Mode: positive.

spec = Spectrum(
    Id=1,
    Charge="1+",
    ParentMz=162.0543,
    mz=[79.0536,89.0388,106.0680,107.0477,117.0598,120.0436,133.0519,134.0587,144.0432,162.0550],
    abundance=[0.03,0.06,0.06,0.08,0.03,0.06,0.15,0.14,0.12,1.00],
    ion=["C6H7+ (C3HNO2 lost)","C7H5+ (C2H3NO2 lost)","","","","C7H6NO+ (C2H2O lost)","C8H7NO+•","C8H8NO+ (CO lost)","C9H6NO+ (H2O lost)","C9H8NO2+ precursor"]
)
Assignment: C9H8NO2+; most likely C9H7NO2 as [M+H]+. No structure assigned. Estimated probability 0.93. tR 0.7 min.

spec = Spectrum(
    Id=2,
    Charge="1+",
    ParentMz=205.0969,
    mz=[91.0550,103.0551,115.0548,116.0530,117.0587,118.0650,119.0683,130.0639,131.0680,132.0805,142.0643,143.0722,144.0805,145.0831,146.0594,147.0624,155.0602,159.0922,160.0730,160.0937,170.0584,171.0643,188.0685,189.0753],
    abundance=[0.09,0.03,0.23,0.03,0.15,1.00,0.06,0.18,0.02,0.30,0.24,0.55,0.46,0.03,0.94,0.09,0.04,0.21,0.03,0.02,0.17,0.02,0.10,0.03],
    ion=["C7H7+ (C4H6N2O2 lost)","","C9H7+ (C2H6N2O2 lost)","","","C8H8N+ (piece *c1c[nH]c2ccccc12)","","C9H8N+ indolylmethyl (quinolinium)","","C9H10N+ (piece *Cc1c[nH]c2ccccc12)","C10H8N+ (CH5NO2 lost)","C10H9N+•","C10H10N+ (CH3NO2 lost)","","C9H8NO+ (C2H5NO lost)","","","C10H11N2+ tryptophan immonium","","","","","",""]
)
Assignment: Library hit: Tryptophan; C11H12N2O2; [M+H]+; c1ccc2c(CC(N)C(=O)O)c[nH]c2c1. (Indoles and derivatives). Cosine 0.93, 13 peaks. tR 0.9 min.

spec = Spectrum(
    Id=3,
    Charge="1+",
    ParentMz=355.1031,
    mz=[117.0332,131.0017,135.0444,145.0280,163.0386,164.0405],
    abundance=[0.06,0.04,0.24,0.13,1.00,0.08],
    ion=["C8H5O+","","C8H7O2+","C9H5O2+","C9H7O3+ (C7H12O6 lost)",""]
)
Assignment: Level 2: Chlorogenic Acid | C16H18O9 | [M+H]+ | O=C(C=Cc1ccc(O)c(O)c1)OC1CC(O)(C(=O)O)CC(O)C1O The spectrum does not separate it from Cryptochlorogenic acid (O=C(C=Cc1ccc(O)c(O)c1)OC1C(O)CC(O)(C(=O)O)CC1O). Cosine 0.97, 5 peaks. tR 2.1 min.

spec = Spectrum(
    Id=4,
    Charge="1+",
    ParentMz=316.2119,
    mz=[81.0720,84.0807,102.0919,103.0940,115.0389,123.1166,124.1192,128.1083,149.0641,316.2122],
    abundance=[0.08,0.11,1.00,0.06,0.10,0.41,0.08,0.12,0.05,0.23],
    ion=["","C5H10N+","C5H12NO+","","C5H7O3+","C9H15+ (C7H15NO5 lost)","","","","C16H30NO5+ precursor"]
)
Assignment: C16H30NO5+; most likely C16H29NO5 as [M+H]+. No structure assigned. Estimated probability 0.91. tR 2.5 min.
Candidates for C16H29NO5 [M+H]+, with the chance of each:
- 0.11 COC(=O)CCC(=O)OCCN1C(C)(C)CC(O)CC1(C)C
- 0.03 CC1(C)CC(OC(=O)CCCC(=O)O)CC(C)(C)N1CCO (in silico)
- 0.03 COC(=O)CCC(=O)OC1CC(C)(C)N(CCO)C(C)(C)C1 (in silico)
- 0.83 none of these

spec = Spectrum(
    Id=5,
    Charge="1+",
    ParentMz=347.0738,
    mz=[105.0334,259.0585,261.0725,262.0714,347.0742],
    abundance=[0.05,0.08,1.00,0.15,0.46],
    ion=["C7H5O+","","C12H14NaO5+ (C3H2O3 lost)","","C15H16NaO8+ precursor"]
)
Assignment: The ion is C15H16NaO8+. This ion alone may not settle the call. Estimated probability 0.95. tR 3.4 min.

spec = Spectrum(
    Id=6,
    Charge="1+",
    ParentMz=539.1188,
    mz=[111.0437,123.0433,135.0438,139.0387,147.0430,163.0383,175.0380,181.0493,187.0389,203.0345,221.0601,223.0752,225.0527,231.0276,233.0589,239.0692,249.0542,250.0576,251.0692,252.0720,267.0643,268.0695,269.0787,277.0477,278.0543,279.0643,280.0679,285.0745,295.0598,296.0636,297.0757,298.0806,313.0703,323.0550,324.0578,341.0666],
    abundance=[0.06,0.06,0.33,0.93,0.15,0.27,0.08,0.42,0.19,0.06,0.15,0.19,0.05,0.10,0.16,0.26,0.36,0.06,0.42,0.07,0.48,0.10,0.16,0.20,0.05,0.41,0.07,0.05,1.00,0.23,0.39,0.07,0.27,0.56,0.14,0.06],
    ion=["C6H7O2+","C7H7O2+","C8H7O2+","C7H7O3+","C9H7O2+","C9H7O3+","C10H7O3+","C9H9O4+","C11H7O3+","C11H7O4+","C15H9O2+","C15H11O2+","C14H9O3+","C12H7O5+","C16H9O2+","C15H11O3+","C16H9O3+","","C16H11O3+","","C16H11O4+","","C16H13O4+","C17H9O4+","","C17H11O4+","","C16H13O5+","C17H11O5+","","C17H13O5+","","C17H13O6+","C18H11O6+","","C18H13O7+ (C9H10O5 lost)"]
)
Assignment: C27H23O12+; most likely C27H22O12 as [M+H]+. No structure assigned. Estimated probability 0.99. tR 3.5 min.

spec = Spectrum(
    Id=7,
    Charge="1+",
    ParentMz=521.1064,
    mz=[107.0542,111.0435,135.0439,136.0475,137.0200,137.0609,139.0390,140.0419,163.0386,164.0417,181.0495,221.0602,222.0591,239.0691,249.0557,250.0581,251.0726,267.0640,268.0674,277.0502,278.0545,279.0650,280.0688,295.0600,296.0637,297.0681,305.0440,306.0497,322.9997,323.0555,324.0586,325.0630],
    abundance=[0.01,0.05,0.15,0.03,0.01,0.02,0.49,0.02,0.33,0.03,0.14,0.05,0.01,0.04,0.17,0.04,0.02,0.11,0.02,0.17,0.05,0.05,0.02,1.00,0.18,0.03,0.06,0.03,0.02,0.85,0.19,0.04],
    ion=["","C6H7O2+","C8H7O2+","","","","C7H7O3+","","C9H7O3+","","C9H9O4+","C15H9O2+","","","C16H9O3+","","","C16H11O4+","","C17H9O4+","","C17H11O4+","","C17H11O5+","","","","","","C18H11O6+ (C9H10O5 lost)","",""]
)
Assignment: C27H21O11+; most likely C27H20O11 as [M+H]+. No structure assigned. Estimated probability 0.97. tR 3.9 min.
Candidates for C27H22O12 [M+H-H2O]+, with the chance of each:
- 0.09 Lithospermic acid, O=C(C=Cc1ccc(O)c2c1C(C(=O)O)C(c1ccc(O)c(O)c1)O2)OC(Cc1ccc(O)c(O)c1)C(=O)O
- 0.08 O=C(O)C=Cc1ccc(O)c2c1C(C(=O)OC(Cc1ccc(O)c(O)c1)C(=O)O)C(c1ccc(O)c(O)c1)O2
- 0.83 none of these

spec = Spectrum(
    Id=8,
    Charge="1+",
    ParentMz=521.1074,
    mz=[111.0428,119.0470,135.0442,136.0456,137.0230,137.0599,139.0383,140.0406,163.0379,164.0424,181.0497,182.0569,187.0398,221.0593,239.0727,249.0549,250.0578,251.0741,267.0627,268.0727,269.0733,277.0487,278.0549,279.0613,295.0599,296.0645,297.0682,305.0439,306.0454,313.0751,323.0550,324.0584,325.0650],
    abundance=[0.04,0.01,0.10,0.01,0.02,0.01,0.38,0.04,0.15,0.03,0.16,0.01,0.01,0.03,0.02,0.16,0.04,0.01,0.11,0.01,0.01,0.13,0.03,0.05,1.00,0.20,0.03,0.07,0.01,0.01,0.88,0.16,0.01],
    ion=["C6H7O2+","","C8H7O2+","","","","C7H7O3+","","C9H7O3+","","C9H9O4+","","","","","C16H9O3+","","","","","","C17H9O4+","","","C17H11O5+","","","","","","C18H11O6+ (C9H10O5 lost)","",""]
)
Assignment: C27H21O11+; most likely C27H20O11 as [M+H]+. No structure assigned. Estimated probability 0.97. tR 3.9 min.
Candidates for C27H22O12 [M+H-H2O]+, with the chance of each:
- 0.09 Lithospermic acid, O=C(C=Cc1ccc(O)c2c1C(C(=O)O)C(c1ccc(O)c(O)c1)O2)OC(Cc1ccc(O)c(O)c1)C(=O)O
- 0.08 O=C(O)C=Cc1ccc(O)c2c1C(C(=O)OC(Cc1ccc(O)c(O)c1)C(=O)O)C(c1ccc(O)c(O)c1)O2
- 0.83 none of these

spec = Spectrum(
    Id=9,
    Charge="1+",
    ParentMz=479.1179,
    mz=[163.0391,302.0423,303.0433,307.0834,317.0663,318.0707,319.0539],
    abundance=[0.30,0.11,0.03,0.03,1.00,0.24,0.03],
    ion=["C9H7O3+","C15H10O7+•","","","C16H13O7+ (C6H10O5 lost)","",""]
)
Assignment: The ion is C22H23O12+. Likely class: Flavonoids. Estimated probability 1.00. tR 3.9 min.

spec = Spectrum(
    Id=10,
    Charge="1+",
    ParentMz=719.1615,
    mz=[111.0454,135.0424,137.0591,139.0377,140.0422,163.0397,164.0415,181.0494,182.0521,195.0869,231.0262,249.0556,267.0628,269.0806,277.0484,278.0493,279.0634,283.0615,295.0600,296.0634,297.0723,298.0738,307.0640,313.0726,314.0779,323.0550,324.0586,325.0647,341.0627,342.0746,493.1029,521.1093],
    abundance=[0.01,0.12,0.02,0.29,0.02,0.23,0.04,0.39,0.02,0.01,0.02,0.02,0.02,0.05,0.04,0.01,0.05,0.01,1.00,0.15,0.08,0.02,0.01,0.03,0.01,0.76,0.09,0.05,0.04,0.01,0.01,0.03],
    ion=["","","","C7H7O3+","","C9H7O3+","","C9H9O4+","","","","C16H9O3+","","","C17H9O4+","","C17H11O4+","","C17H11O5+","","","","","C17H13O6+","","C18H11O6+","","","C18H13O7+","","",""]
)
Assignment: [M+H]+ of C36H30O16. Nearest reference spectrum Salvianolic acid B, O=C(C=Cc1ccc(O)c2c1C(C(=O)OC(Cc1ccc(O)c(O)c1)C(=O)O)C(c1ccc(O)c(O)c1)O2)OC(Cc1ccc(O)c(O)c1)C(=O)O; the fit is partial, so an isomer is as likely. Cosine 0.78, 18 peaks. tR 3.9 min.

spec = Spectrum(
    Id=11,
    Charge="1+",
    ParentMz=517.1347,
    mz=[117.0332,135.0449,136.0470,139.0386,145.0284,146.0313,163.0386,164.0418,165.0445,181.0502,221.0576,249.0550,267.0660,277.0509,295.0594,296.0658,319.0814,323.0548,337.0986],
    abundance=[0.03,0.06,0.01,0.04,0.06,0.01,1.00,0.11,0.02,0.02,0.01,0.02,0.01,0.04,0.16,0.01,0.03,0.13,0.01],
    ion=["","C8H7O2+","","C7H7O3+","C9H5O2+","","C9H7O3+","","","","","","","","C17H11O5+","","","C18H11O6+ (C7H14O6 lost)",""]
)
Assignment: Isochlorogenic acid A, O=C(C=Cc1ccc(O)c(O)c1)OC1CC(O)(C(=O)O)CC(OC(=O)C=Cc2ccc(O)c(O)c2)C1O or a close isomer (C25H24O12, [M+H]+). Likely class: Organooxygen compounds. Estimated probability 0.91. tR 4.0 min.
Candidates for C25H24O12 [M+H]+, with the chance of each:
- 0.40 Isochlorogenic acid A, O=C(C=Cc1ccc(O)c(O)c1)OC1CC(O)(C(=O)O)CC(OC(=O)C=Cc2ccc(O)c(O)c2)C1O
- 0.17 3,4-di-O-caffeoylquinic acid, O=C(C=Cc1ccc(O)c(O)c1)OC1CC(O)(C(=O)O)CC(O)C1OC(=O)C=Cc1ccc(O)c(O)c1
- 0.13 Cynarin, O=C(C=Cc1ccc(O)c(O)c1)OC1CC(OC(=O)C=Cc2ccc(O)c(O)c2)(C(=O)O)CC(O)C1O
- 0.06 1,4-Dicaffeoylquinic acid, O=C(C=Cc1ccc(O)c(O)c1)OC1C(O)CC(OC(=O)C=Cc2ccc(O)c(O)c2)(C(=O)O)CC1O
- 0.24 none of these

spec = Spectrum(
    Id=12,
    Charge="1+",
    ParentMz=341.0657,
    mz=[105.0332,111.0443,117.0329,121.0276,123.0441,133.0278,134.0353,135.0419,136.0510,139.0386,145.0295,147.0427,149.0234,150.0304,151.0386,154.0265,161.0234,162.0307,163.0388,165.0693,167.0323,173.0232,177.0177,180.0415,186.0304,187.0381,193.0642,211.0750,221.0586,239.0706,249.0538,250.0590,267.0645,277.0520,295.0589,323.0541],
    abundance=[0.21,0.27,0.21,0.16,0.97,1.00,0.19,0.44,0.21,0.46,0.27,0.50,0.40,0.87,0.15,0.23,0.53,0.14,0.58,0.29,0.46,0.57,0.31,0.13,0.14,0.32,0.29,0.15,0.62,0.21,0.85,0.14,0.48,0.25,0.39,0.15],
    ion=["C7H5O+","C6H7O2+","C8H5O+","C7H5O2+","C7H7O2+","C8H5O2+","C8H6O2+•","","C8H8O2+•","C7H7O3+","","C9H7O2+ (C9H6O5 lost)","C8H5O3+ (C10H8O4 lost)","C8H6O3+•","C8H7O3+ (C10H6O4 lost)","C7H6O4+•","C9H5O3+ (C9H8O4 lost)","C9H6O3+•","C9H7O3+ (C9H6O4 lost)","C13H9+ (C5H4O7 lost)","","","C9H5O4+ (C9H8O3 lost)","C9H8O4+•","C11H6O3+•","C11H7O3+ (C7H6O4 lost)","C14H9O+ (C4H4O6 lost)","C14H11O2+ (C4H2O5 lost)","C15H9O2+ (C3H4O5 lost)","C15H11O3+ (C3H2O4 lost)","C16H9O3+ (C2H4O4 lost)","","C16H11O4+ (C2H2O3 lost)","","C17H11O5+ (CH2O2 lost)","C18H11O6+ (H2O lost)"]
)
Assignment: C18H13O7+; most likely C18H12O7 as [M+H]+. No structure assigned. Estimated probability 0.94. tR 4.4 min.
Candidates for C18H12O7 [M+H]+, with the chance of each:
- 0.41 O=C1OC(=Cc2ccc(O)c(O)c2)C(O)=C(c2ccc(O)cc2)C1=O
- 0.03 O=C(O)C=Cc1ccc2c(c1)OC(=Cc1ccc(O)c(O)c1)C(=O)O2 (in silico)
- 0.56 none of these

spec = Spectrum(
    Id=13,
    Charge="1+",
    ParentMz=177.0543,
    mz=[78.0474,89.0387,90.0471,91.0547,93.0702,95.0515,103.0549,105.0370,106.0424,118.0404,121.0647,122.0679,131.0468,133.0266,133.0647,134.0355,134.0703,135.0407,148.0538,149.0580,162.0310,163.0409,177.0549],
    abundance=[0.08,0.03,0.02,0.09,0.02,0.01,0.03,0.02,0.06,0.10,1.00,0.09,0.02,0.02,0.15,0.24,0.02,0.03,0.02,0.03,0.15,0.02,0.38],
    ion=["","C7H5+ (C3H4O3 lost)","","C7H7+ (C3H2O3 lost)","","","C8H7+ (C2H2O3 lost)","","","C8H6O+•","C8H9O+ (C2O2 lost)","","","","C9H9O+ (CO2 lost)","C8H6O2+•","","","","","C9H6O3+•","","C10H9O3+ precursor"]
)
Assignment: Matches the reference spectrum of herniarin. Formula C10H8O3, ion [M+H]+, structure COc1ccc2ccc(=O)oc2c1. Class: Phenylpropanoids and polyketides > Coumarins and derivatives. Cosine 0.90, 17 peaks. tR 4.4 min.

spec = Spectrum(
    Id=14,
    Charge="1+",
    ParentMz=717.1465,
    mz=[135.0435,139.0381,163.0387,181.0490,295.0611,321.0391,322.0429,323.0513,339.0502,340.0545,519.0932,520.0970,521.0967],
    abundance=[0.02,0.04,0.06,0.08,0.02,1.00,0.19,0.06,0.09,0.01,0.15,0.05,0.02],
    ion=["","C7H7O3+","C9H7O3+","C9H9O4+ (piece *C(Cc1ccc(O)c(O)c1)C(=O)O)","","","","","C18H11O7+","","C27H19O11+ (C9H10O5 lost)","",""]
)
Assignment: Putatively Schizotenuin A (C36H28O16, [M+H]+): C(=O)(C=Cc1cc(O)c2oc(-c3ccc(O)c(O)c3)c(C(=O)OC(Cc3ccc(O)c(O)c3)C(=O)O)c2c1)OC(Cc1ccc(O)c(O)c1)C(=O)O. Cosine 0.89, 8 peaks. tR 4.8 min.

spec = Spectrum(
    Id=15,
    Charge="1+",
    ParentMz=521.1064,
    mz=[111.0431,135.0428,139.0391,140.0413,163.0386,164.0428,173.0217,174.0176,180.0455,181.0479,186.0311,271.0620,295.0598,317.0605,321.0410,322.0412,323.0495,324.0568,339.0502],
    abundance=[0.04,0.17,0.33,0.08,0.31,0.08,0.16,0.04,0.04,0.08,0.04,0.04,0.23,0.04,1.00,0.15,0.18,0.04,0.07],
    ion=["C6H7O2+","C8H7O2+","C7H7O3+","","C9H7O3+","","","","","","","","C17H11O5+","","","","","","C18H11O7+ (C9H10O4 lost)"]
)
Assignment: C27H21O11+; most likely C27H20O11 as [M+H]+. No structure assigned. Estimated probability 0.95. tR 4.8 min.

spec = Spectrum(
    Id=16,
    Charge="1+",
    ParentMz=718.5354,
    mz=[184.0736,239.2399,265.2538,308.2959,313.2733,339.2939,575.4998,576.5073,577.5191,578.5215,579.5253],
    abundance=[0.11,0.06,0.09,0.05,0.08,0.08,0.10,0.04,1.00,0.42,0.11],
    ion=["C5H15NO4P+","","C18H33O+","C20H38NO+","C19H37O3+","","C37H67O4+ (C2H10NO4P lost)","C33H71NO4P+ (C6H6O4 lost)","C37H69O4+ (C2H8NO4P lost)","",""]
)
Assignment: The ion is C39H77NO8P+. Likely class: Glycerophospholipids. Estimated probability 1.00. tR 9.6 min.

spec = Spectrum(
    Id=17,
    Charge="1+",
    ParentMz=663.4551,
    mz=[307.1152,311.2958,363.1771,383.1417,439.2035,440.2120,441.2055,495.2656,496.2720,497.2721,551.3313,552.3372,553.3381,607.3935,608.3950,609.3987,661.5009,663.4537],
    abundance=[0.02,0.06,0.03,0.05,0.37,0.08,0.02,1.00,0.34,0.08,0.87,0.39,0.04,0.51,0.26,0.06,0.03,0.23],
    ion=["","","","C22H24O4P+","C26H32O4P+","","","C30H40O4P+ (C12H24 lost)","","","C34H48O4P+ (C8H16 lost)","","","C38H56O4P+ (C4H8 lost)","C38H57O4P+•","","","C42H64O4P+ precursor"]
)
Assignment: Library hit: Tris(2,4-di-tert-butylphenyl)phosphate; C42H63O4P; [M+H]+; O(c1ccc(C(C)(C)C)cc1C(C)(C)C)P(=O)(Oc1ccc(C(C)(C)C)cc1C(C)(C)C)Oc1ccc(C(C)(C)C)cc1C(C)(C)C. (Organic acids and derivatives > Organic phosphoric acids and derivatives). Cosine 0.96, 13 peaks. tR 11.8 min.

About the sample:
Source given for the study: food metagenome
Instrument: maXis
Method: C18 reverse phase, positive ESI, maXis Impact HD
Material: beverage
Extract: ethanol-water
Data set: GFOP - Food - Plate1-26;28
Keywords: Food, Global FoodOmics, GFOP, Beverage
Accession: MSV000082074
